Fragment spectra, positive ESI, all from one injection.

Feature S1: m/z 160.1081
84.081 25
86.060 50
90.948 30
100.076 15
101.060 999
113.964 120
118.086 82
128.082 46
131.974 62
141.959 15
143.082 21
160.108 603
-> Likely formula C6H13N3O2 ([M+H]+, ion C6H14N3O2+). Likely class: Carboxylic acids and derivatives. Elutes at 25 s.
Assigned peaks: m/z 86.060 C4H8NO+ loss of C2H6N2O; m/z 101.060 C5H9O2+ loss of CH5N3; m/z 118.086 C5H12NO2+ loss of CH2N2; m/z 128.082 C5H10N3O+ loss of CH4O; m/z 160.108 precursor
Chance of each structure for C6H13N3O2 [M+H]+: Guanidinobutyric acid methyl ester, COC(=O)CCCNC(=N)N, p=0.38; delta-guanidinovaleric acid, N=C(N)NCCCCC(=O)O, p=0.07; not listed, p=0.55

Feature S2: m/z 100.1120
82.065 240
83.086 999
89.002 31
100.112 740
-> Ion formula C6H14N+; adduct and structure open. Elutes at 28 s.
Assigned peaks: m/z 83.086 C6H11+ loss of NH3; m/z 100.112 precursor

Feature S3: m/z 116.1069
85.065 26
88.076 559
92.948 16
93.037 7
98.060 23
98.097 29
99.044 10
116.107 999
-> Ion formula C6H14NO+; adduct and structure open. Elutes at 72 s.
Assigned peaks: m/z 85.065 C5H9O+ loss of CH5N; m/z 88.076 C4H10NO+ loss of C2H4; m/z 98.097 C6H12N+ loss of H2O; m/z 116.107 precursor

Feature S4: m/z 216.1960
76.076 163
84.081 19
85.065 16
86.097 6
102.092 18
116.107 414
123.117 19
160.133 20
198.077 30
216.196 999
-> Ion formula C12H26NO2+; adduct and structure open. Elutes at 32 s.
Assigned peaks: m/z 76.076 C3H10NO+; m/z 84.081 C5H10N+; m/z 102.092 C5H12NO+; m/z 116.107 C6H14NO+; m/z 123.117 C9H15+ loss of C3H11NO2; m/z 160.133 C8H18NO2+ loss of C4H8; m/z 216.196 precursor

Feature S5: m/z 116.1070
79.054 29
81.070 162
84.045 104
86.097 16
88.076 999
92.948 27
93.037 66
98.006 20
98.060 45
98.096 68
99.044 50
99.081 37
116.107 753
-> Ion formula C6H14NO+; adduct and structure open. Possibly formed in the source. Elutes at 30 s.
Assigned peaks: m/z 81.070 C6H9+ loss of H2O + NH3; m/z 88.076 C4H10NO+ loss of C2H4; m/z 98.096 C6H12N+ loss of H2O; m/z 116.107 precursor

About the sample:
Species: Homo sapiens
Instrument: Q Exactive
This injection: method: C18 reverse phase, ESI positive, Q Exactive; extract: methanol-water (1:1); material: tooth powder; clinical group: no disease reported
Project: phase2 1000 teeth
